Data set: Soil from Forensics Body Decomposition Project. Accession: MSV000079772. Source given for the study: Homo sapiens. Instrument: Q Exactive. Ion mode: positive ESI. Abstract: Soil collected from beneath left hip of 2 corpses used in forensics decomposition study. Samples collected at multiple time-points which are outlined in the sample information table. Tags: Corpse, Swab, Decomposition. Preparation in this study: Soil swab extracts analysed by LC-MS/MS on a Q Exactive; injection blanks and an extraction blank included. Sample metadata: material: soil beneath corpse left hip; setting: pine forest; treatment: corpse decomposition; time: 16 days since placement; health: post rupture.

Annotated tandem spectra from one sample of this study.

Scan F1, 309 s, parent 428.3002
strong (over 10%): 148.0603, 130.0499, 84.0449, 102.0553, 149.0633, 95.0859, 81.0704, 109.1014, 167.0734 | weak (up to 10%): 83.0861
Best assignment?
Likely formula C23H41NO6 ([M+H]+, ion C23H42NO6+). Confidence 0.94.
Assigned peaks: m/z 81.0704 C6H9+; m/z 83.0861 C6H11+; m/z 84.0449 C4H6NO+; m/z 95.0859 C7H11+; m/z 102.0553 C4H8NO2+; m/z 109.1014 C8H13+; m/z 130.0499 C5H8NO3+; m/z 148.0603 C5H10NO4+; m/z 167.0734 C12H9N+•

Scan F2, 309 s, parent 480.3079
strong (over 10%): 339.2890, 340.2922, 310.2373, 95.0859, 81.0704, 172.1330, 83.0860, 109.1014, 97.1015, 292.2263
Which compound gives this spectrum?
lysophosphatidylethanolamine; LPE 18:1; C23H46NO7P; [M+H]+.
Assigned peaks: m/z 81.0704 C6H9+; m/z 83.0860 C6H11+; m/z 95.0859 C7H11+; m/z 97.1015 C7H13+; m/z 109.1014 C8H13+; m/z 172.1330 C9H18NO2+; m/z 310.2373 C18H32NO3+; m/z 339.2890 C21H39O3+

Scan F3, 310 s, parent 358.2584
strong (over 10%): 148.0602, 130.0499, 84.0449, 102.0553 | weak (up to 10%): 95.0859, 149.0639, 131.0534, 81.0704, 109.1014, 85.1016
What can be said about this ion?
Level 2: C19H35NO5 | [M+H]+ | C(=O)(O)CCC(NC(=O)CCCCCCCCCCCCC)C(=O)O Chain isomers are possible.
Assigned peaks: m/z 81.0704 C6H9+; m/z 84.0449 C4H6NO+; m/z 85.1016 C6H13+; m/z 95.0859 C7H11+; m/z 102.0553 C4H8NO2+; m/z 109.1014 C8H13+; m/z 130.0499 C5H8NO3+; m/z 148.0602 C5H10NO4+

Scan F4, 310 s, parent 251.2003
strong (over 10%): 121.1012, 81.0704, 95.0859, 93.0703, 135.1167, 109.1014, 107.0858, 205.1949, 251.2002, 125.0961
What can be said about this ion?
Ion formula C16H27O2+; adduct and structure open. Confidence 1.00.
Assigned peaks: m/z 81.0704 C6H9+; m/z 93.0703 C7H9+; m/z 95.0859 C7H11+; m/z 107.0858 C8H11+; m/z 109.1014 C8H13+; m/z 125.0961 C8H13O+; m/z 205.1949 C15H25+ loss of CH2O2; m/z 251.2002 C16H27O2+ (precursor)

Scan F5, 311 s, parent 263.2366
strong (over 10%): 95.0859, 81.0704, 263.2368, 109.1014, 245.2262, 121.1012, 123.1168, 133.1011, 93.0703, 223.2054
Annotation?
Ion formula C18H31O+; adduct and structure open. Likely class: Fatty Acyls. Confidence 1.00.
Assigned peaks: m/z 81.0704 C6H9+; m/z 93.0703 C7H9+; m/z 95.0859 C7H11+; m/z 109.1014 C8H13+; m/z 123.1168 C9H15+; m/z 223.2054 C15H27O+ loss of C3H4; m/z 245.2262 C18H29+ loss of H2O; m/z 263.2368 C18H31O+ (precursor)

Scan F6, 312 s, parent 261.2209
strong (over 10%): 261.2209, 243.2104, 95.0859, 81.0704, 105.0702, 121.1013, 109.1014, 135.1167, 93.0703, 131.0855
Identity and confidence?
Ion formula C18H29O+; adduct and structure open. Confidence 1.00.
Assigned peaks: m/z 81.0704 C6H9+; m/z 93.0703 C7H9+; m/z 95.0859 C7H11+; m/z 105.0702 C8H9+; m/z 109.1014 C8H13+; m/z 131.0855 C10H11+; m/z 243.2104 C18H27+ loss of H2O; m/z 261.2209 C18H29O+ (precursor)

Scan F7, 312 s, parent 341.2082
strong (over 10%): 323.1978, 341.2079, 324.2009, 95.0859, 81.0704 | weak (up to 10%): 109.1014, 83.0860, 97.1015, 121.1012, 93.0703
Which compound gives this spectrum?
Likely formula C20H30O3 ([M+Na]+, ion C20H30NaO3+). Confidence 0.78.
Assigned peaks: m/z 81.0704 C6H9+; m/z 83.0860 C6H11+; m/z 93.0703 C7H9+; m/z 95.0859 C7H11+; m/z 97.1015 C7H13+; m/z 109.1014 C8H13+; m/z 323.1978 C20H28NaO2+ loss of H2O; m/z 341.2079 C20H30NaO3+ (precursor)

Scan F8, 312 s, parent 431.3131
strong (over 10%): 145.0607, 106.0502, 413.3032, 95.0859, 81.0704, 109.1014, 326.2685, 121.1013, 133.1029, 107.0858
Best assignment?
Likely formula C22H42N2O6 ([M+H]+, ion C22H43N2O6+). Likely class: Carboxylic acids and derivatives. Confidence 0.95.
Structure candidates for C22H42N2O6 [M+H]+, most likely first: N-3-hydroxy-13-methyl-hexadecanoyl glycyl-serine, CC(C)CCCCCCCCCCCC(O)CC(=O)NCC(=O)NC(CO)C(=O)O, p=0.11; CCCCCCCCCCCCCCC(O)CC(=O)NCC(=O)NC(CO)C(=O)O (in silico), p=0.08; not listed, p=0.81
Assigned peaks: m/z 81.0704 C6H9+; m/z 95.0859 C7H11+; m/z 106.0502 C3H8NO3+; m/z 107.0858 C8H11+; m/z 109.1014 C8H13+; m/z 145.0607 C5H9N2O3+; m/z 326.2685 C19H36NO3+

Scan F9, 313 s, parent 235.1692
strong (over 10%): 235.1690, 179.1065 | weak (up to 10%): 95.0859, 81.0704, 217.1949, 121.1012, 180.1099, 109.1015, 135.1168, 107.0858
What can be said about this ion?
Likely formula C15H22O2 ([M+H]+, ion C15H23O2+). Confidence 0.93.
Structure candidates for C15H22O2 [M+H]+, most likely first: 3,5-Ditert-butyl-4-hydroxybenzaldehyde, CC(C)(C)c1cc(C=O)cc(C(C)(C)C)c1O, p=0.11; 3,5-Di-tert-butylsalicylaldehyde, CC(C)(C)c1cc(C=O)c(O)c(C(C)(C)C)c1, p=0.11; 3,5-Di-tert-butylbenzoic acid, CC(C)(C)c1cc(C(=O)O)cc(C(C)(C)C)c1, p=0.04; not listed, p=0.74
Assigned peaks: m/z 81.0704 C6H9+; m/z 95.0859 C7H11+; m/z 107.0858 C8H11+; m/z 109.1015 C8H13+; m/z 179.1065 C11H15O2+ loss of C4H8; m/z 235.1690 C15H23O2+ (precursor)

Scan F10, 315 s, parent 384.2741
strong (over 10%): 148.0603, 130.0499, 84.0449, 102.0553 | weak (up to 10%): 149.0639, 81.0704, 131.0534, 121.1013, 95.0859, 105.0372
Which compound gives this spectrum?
C21H37NO5, seen as [M+H]+: FA 16:1 amide of glutamic acid. Class: N-acyl amide.
Assigned peaks: m/z 81.0704 C6H9+; m/z 84.0449 C4H6NO+; m/z 95.0859 C7H11+; m/z 102.0553 C4H8NO2+; m/z 130.0499 C5H8NO3+; m/z 148.0603 C5H10NO4+

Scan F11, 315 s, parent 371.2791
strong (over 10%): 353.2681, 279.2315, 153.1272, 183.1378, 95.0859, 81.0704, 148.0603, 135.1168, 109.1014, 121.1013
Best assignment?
Likely formula C21H38O5 ([M+H]+, ion C21H39O5+). Confidence 0.86.
Assigned peaks: m/z 81.0704 C6H9+; m/z 95.0859 C7H11+; m/z 109.1014 C8H13+; m/z 153.1272 C10H17O+; m/z 183.1378 C11H19O2+; m/z 279.2315 C18H31O2+ loss of C3H8O3; m/z 353.2681 C21H37O4+ loss of H2O

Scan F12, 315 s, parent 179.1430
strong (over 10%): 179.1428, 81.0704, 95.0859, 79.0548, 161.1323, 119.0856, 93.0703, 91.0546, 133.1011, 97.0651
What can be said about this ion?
Ion formula C12H19O+; adduct and structure open. Confidence 1.00.
Assigned peaks: m/z 79.0548 C6H7+; m/z 81.0704 C6H9+ loss of C6H10O; m/z 91.0546 C7H7+ loss of C5H12O; m/z 93.0703 C7H9+ loss of C5H10O; m/z 95.0859 C7H11+ loss of C5H8O; m/z 97.0651 C6H9O+ loss of C6H10; m/z 119.0856 C9H11+ loss of C3H8O; m/z 161.1323 C12H17+ loss of H2O; m/z 179.1428 C12H19O+ (precursor)

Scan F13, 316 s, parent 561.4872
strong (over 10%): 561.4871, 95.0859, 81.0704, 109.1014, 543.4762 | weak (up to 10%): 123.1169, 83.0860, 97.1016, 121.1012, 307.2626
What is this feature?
Ion formula C36H65O4+; adduct and structure open. Confidence 1.00.
Assigned peaks: m/z 81.0704 C6H9+; m/z 83.0860 C6H11+; m/z 95.0859 C7H11+; m/z 97.1016 C7H13+; m/z 109.1014 C8H13+; m/z 123.1169 C9H15+; m/z 307.2626 C20H35O2+; m/z 543.4762 C36H63O3+ loss of H2O; m/z 561.4871 C36H65O4+ (precursor)

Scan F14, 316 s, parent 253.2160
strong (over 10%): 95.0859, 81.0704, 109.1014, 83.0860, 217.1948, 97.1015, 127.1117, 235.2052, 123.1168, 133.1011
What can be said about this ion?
Ion formula C16H29O2+; adduct and structure open. Likely class: Fatty Acyls. Confidence 1.00.
Assigned peaks: m/z 81.0704 C6H9+; m/z 83.0860 C6H11+; m/z 95.0859 C7H11+; m/z 97.1015 C7H13+; m/z 109.1014 C8H13+; m/z 123.1168 C9H15+; m/z 127.1117 C8H15O+; m/z 217.1948 C16H25+ loss of 2 H2O; m/z 235.2052 C16H27O+ loss of H2O

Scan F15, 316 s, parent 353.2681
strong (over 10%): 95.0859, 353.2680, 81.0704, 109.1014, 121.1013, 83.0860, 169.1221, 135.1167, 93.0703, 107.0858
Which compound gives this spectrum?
Ion formula C21H37O4+; adduct and structure open. Confidence 1.00. May be an in-source fragment of F11.
Assigned peaks: m/z 81.0704 C6H9+; m/z 83.0860 C6H11+; m/z 93.0703 C7H9+; m/z 95.0859 C7H11+; m/z 107.0858 C8H11+; m/z 109.1014 C8H13+; m/z 169.1221 C10H17O2+; m/z 353.2680 C21H37O4+ (precursor)

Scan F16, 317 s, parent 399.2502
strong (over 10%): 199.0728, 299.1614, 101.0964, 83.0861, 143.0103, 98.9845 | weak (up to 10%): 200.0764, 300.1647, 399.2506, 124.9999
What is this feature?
C18H39O7P, [M+H]+: Tri(butoxyethyl)phosphate or an isomer (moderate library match). CCCCOCCOP(=O)(OCCOCCCC)OCCOCCCC.
Assigned peaks: m/z 83.0861 C6H11+; m/z 98.9845 H4O4P+; m/z 101.0964 C6H13O+; m/z 124.9999 C2H6O4P+; m/z 143.0103 C2H8O5P+; m/z 199.0728 C6H16O5P+; m/z 299.1614 C12H28O6P+; m/z 399.2506 C18H40O7P+ (precursor)

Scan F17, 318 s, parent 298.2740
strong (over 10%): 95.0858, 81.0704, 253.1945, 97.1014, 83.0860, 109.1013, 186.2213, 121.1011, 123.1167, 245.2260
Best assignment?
Ion formula C18H36NO2+; adduct and structure open. Likely class: Fatty Acyls. Confidence 1.00.
Structure candidates for C18H35NO2 [M+H]+, most likely first: CCCCCCCCCC(=O)CCCCCCCC(N)=O (in silico), p=0.17; 8-(3-octyloxiran-2-yl)octanamide, CCCCCCCCC1OC1CCCCCCCC(N)=O, p=0.04; not listed, p=0.79
Assigned peaks: m/z 81.0704 C6H9+; m/z 83.0860 C6H11+; m/z 95.0858 C7H11+; m/z 97.1014 C7H13+; m/z 109.1013 C8H13+; m/z 123.1167 C9H15+; m/z 186.2213 C12H28N+; m/z 245.2260 C18H29+ loss of 2 H2O + NH3

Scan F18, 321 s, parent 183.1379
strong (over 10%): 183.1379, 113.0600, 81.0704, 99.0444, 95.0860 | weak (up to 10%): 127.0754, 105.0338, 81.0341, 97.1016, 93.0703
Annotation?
Ion formula C11H19O2+; adduct and structure open. Confidence 1.00.
Assigned peaks: m/z 81.0341 C5H5O+; m/z 81.0704 C6H9+; m/z 93.0703 C7H9+ loss of C4H10O2; m/z 95.0860 C7H11+ loss of C4H8O2; m/z 97.1016 C7H13+ loss of C4H6O2; m/z 99.0444 C5H7O2+ loss of C6H12; m/z 113.0600 C6H9O2+ loss of C5H10; m/z 127.0754 C7H11O2+ loss of C4H8; m/z 183.1379 C11H19O2+ (precursor)

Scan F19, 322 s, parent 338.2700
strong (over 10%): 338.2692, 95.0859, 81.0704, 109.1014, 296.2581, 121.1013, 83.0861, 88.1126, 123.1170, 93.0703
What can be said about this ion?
Ion formula C20H36NO3+; adduct and structure open. Confidence 0.99.
Assigned peaks: m/z 81.0704 C6H9+; m/z 83.0861 C6H11+; m/z 88.1126 C5H14N+; m/z 93.0703 C7H9+; m/z 95.0859 C7H11+; m/z 109.1014 C8H13+; m/z 123.1170 C9H15+; m/z 296.2581 C18H34NO2+ loss of C2H2O; m/z 338.2692 C20H36NO3+ (precursor)

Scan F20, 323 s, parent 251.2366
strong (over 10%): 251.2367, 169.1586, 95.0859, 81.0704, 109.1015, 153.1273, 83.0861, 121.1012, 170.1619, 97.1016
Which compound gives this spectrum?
Ion formula C17H31O+; adduct and structure open. Likely class: Organooxygen compounds. Confidence 1.00.
Assigned peaks: m/z 81.0704 C6H9+; m/z 83.0861 C6H11+; m/z 95.0859 C7H11+; m/z 97.1016 C7H13+; m/z 109.1015 C8H13+; m/z 153.1273 C10H17O+ loss of C7H14; m/z 169.1586 C11H21O+ loss of C6H10; m/z 251.2367 C17H31O+ (precursor)

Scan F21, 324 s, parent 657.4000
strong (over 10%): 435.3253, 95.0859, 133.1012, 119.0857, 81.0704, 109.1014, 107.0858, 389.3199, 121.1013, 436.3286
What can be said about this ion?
Ion formula C38H57O9+; adduct and structure open. Likely class: Prenol lipids. Confidence 0.98.
Assigned peaks: m/z 81.0704 C6H9+; m/z 95.0859 C7H11+; m/z 107.0858 C8H11+; m/z 109.1014 C8H13+; m/z 119.0857 C9H11+; m/z 389.3199 C29H41+; m/z 435.3253 C30H43O2+

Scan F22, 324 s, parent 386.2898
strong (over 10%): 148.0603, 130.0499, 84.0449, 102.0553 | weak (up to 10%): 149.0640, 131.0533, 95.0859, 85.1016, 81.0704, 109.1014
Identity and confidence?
Level 2: C21H39NO5 | [M+H]+ | CCCCCCCCCCCCCCCC(=O)NC(CCC(=O)O)C(=O)O Chain isomers are possible.
Assigned peaks: m/z 81.0704 C6H9+; m/z 84.0449 C4H6NO+; m/z 85.1016 C6H13+; m/z 95.0859 C7H11+; m/z 102.0553 C4H8NO2+; m/z 109.1014 C8H13+; m/z 130.0499 C5H8NO3+; m/z 148.0603 C5H10NO4+

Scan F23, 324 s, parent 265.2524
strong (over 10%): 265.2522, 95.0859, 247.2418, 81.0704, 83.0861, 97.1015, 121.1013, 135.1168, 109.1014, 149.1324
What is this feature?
Ion formula C18H33O+; adduct and structure open. Confidence 1.00.
Assigned peaks: m/z 81.0704 C6H9+; m/z 83.0861 C6H11+; m/z 95.0859 C7H11+; m/z 97.1015 C7H13+; m/z 109.1014 C8H13+; m/z 149.1324 C11H17+; m/z 247.2418 C18H31+ loss of H2O; m/z 265.2522 C18H33O+ (precursor)

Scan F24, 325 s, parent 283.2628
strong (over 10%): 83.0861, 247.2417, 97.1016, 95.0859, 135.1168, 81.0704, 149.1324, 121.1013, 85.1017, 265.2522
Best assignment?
Ion formula C18H35O2+; adduct and structure open. Confidence 1.00.
Assigned peaks: m/z 81.0704 C6H9+; m/z 83.0861 C6H11+; m/z 85.1017 C6H13+; m/z 95.0859 C7H11+; m/z 97.1016 C7H13+; m/z 149.1324 C11H17+; m/z 247.2417 C18H31+ loss of 2 H2O; m/z 265.2522 C18H33O+ loss of H2O

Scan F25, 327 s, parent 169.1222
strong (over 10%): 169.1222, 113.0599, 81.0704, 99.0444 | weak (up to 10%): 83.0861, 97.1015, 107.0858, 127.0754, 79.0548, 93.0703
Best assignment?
Likely formula C10H16O2 ([M+H]+, ion C10H17O2+). Confidence 0.97.
Assigned peaks: m/z 79.0548 C6H7+ loss of C4H10O2; m/z 81.0704 C6H9+ loss of C4H8O2; m/z 83.0861 C6H11+ loss of C4H6O2; m/z 93.0703 C7H9+ loss of C3H8O2; m/z 97.1015 C7H13+ loss of C3H4O2; m/z 99.0444 C5H7O2+ loss of C5H10; m/z 107.0858 C8H11+ loss of C2H6O2; m/z 113.0599 C6H9O2+ loss of C4H8; m/z 127.0754 C7H11O2+ loss of C3H6; m/z 169.1222 C10H17O2+ (precursor)

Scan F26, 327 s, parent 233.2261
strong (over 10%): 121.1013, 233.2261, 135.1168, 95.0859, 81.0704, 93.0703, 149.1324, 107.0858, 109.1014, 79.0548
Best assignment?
Ion formula C17H29+; adduct and structure open. Confidence 1.00.
Assigned peaks: m/z 79.0548 C6H7+; m/z 81.0704 C6H9+; m/z 93.0703 C7H9+; m/z 95.0859 C7H11+; m/z 107.0858 C8H11+; m/z 109.1014 C8H13+; m/z 149.1324 C11H17+ loss of C6H12; m/z 233.2261 C17H29+ (precursor)

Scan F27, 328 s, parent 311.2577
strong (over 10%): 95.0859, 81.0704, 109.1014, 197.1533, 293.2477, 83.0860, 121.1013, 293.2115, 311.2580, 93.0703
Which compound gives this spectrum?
Ion formula C19H35O3+; adduct and structure open. Confidence 1.00.
Assigned peaks: m/z 81.0704 C6H9+; m/z 83.0860 C6H11+; m/z 93.0703 C7H9+; m/z 95.0859 C7H11+; m/z 109.1014 C8H13+; m/z 197.1533 C12H21O2+; m/z 293.2477 C19H33O2+ loss of H2O; m/z 311.2580 C19H35O3+ (precursor)

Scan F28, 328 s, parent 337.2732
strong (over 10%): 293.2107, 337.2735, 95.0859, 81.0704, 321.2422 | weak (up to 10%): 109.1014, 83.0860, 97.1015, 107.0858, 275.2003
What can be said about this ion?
Ion formula C21H37O3+; adduct and structure open. Confidence 1.00.
Assigned peaks: m/z 81.0704 C6H9+; m/z 83.0860 C6H11+; m/z 95.0859 C7H11+; m/z 97.1015 C7H13+; m/z 107.0858 C8H11+; m/z 109.1014 C8H13+; m/z 275.2003 C18H27O2+ loss of C3H10O; m/z 293.2107 C18H29O3+ loss of C3H8; m/z 321.2422 C20H33O3+ loss of CH4; m/z 337.2735 C21H37O3+ (precursor)

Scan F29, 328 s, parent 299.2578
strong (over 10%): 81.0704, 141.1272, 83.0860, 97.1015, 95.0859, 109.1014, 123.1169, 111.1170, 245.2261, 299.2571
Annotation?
Ion formula C18H35O3+; adduct and structure open. Confidence 1.00.
Assigned peaks: m/z 81.0704 C6H9+; m/z 83.0860 C6H11+; m/z 95.0859 C7H11+; m/z 97.1015 C7H13+; m/z 109.1014 C8H13+; m/z 111.1170 C8H15+; m/z 123.1169 C9H15+; m/z 141.1272 C9H17O+; m/z 245.2261 C18H29+ loss of 3 H2O; m/z 299.2571 C18H35O3+ (precursor)

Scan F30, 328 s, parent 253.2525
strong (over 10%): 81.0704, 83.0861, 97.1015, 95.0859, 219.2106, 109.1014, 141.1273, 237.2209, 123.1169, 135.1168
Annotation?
Ion formula C17H33O+; adduct and structure open. Confidence 1.00.
Assigned peaks: m/z 81.0704 C6H9+; m/z 83.0861 C6H11+; m/z 95.0859 C7H11+; m/z 97.1015 C7H13+; m/z 109.1014 C8H13+; m/z 123.1169 C9H15+; m/z 141.1273 C9H17O+; m/z 219.2106 C16H27+ loss of CH6O; m/z 237.2209 C16H29O+ loss of CH4

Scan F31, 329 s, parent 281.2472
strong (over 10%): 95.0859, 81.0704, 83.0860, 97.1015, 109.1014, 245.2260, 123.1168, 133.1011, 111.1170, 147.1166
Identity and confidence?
Ion formula C18H33O2+; adduct and structure open. Likely class: Fatty Acyls. Confidence 1.00.
Assigned peaks: m/z 81.0704 C6H9+; m/z 83.0860 C6H11+; m/z 95.0859 C7H11+; m/z 97.1015 C7H13+; m/z 109.1014 C8H13+; m/z 111.1170 C8H15+; m/z 123.1168 C9H15+; m/z 147.1166 C11H15+; m/z 245.2260 C18H29+ loss of 2 H2O

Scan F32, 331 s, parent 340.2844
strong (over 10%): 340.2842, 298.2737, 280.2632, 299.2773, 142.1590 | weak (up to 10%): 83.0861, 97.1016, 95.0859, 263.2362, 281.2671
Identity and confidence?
Likely formula C20H37NO3 ([M+H]+, ion C20H38NO3+). Likely class: Fatty Acyls. Confidence 0.79.
Assigned peaks: m/z 83.0861 C6H11+; m/z 95.0859 C7H11+; m/z 97.1016 C7H13+; m/z 142.1590 C9H20N+; m/z 280.2632 C18H34NO+ loss of C2H4O2; m/z 298.2737 C18H36NO2+ loss of C2H2O; m/z 340.2842 C20H38NO3+ (precursor)

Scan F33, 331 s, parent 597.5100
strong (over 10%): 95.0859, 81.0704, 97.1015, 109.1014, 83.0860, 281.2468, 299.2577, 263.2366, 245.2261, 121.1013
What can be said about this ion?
Ion formula C36H69O6+; adduct and structure open. Confidence 0.99.
Assigned peaks: m/z 81.0704 C6H9+; m/z 83.0860 C6H11+; m/z 95.0859 C7H11+; m/z 97.1015 C7H13+; m/z 109.1014 C8H13+; m/z 245.2261 C18H29+; m/z 263.2366 C18H31O+; m/z 299.2577 C18H35O3+

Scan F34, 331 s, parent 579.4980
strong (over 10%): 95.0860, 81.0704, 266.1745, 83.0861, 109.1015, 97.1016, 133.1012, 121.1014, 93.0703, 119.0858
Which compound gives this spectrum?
Ion formula C36H67O5+; adduct and structure open. This ion alone may not settle the call. Confidence 0.97.
Assigned peaks: m/z 81.0704 C6H9+; m/z 83.0861 C6H11+; m/z 93.0703 C7H9+; m/z 95.0860 C7H11+; m/z 97.1016 C7H13+; m/z 109.1015 C8H13+; m/z 119.0858 C9H11+

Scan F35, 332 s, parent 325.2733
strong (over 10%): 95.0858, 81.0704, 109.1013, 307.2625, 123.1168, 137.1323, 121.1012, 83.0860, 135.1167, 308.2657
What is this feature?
Ion formula C20H37O3+; adduct and structure open. Confidence 1.00.
Assigned peaks: m/z 81.0704 C6H9+; m/z 83.0860 C6H11+; m/z 95.0858 C7H11+; m/z 109.1013 C8H13+; m/z 123.1168 C9H15+; m/z 137.1323 C10H17+; m/z 307.2625 C20H35O2+ loss of H2O

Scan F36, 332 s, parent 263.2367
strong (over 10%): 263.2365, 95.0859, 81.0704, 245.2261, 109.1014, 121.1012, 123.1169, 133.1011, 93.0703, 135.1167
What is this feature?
Ion formula C18H31O+; adduct and structure open. Confidence 1.00.
Assigned peaks: m/z 81.0704 C6H9+; m/z 93.0703 C7H9+; m/z 95.0859 C7H11+; m/z 109.1014 C8H13+; m/z 123.1169 C9H15+; m/z 245.2261 C18H29+ loss of H2O; m/z 263.2365 C18H31O+ (precursor)

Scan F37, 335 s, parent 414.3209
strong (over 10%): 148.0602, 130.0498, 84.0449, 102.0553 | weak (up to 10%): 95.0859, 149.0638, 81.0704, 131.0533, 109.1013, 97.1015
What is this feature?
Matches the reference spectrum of Glu-C18:0. Formula C23H43NO5, ion [M+H]+, structure C(CC(NC(=O)CCCCCCCCCCCCCCCCC)C(=O)O)C(=O)O. Chain isomers are possible.
Assigned peaks: m/z 81.0704 C6H9+; m/z 84.0449 C4H6NO+; m/z 95.0859 C7H11+; m/z 97.1015 C7H13+; m/z 102.0553 C4H8NO2+; m/z 109.1013 C8H13+; m/z 130.0498 C5H8NO3+; m/z 148.0602 C5H10NO4+

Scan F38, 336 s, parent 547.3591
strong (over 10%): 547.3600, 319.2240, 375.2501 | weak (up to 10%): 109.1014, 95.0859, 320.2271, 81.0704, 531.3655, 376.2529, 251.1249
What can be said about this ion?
Likely formula C30H52O7 ([M+Na]+, ion C30H52NaO7+). Confidence 0.93.
Assigned peaks: m/z 81.0704 C6H9+; m/z 95.0859 C7H11+; m/z 109.1014 C8H13+; m/z 251.1249 C12H20NaO4+; m/z 319.2240 C18H32NaO3+; m/z 375.2501 C21H36NaO4+; m/z 547.3600 C30H52NaO7+ (precursor)
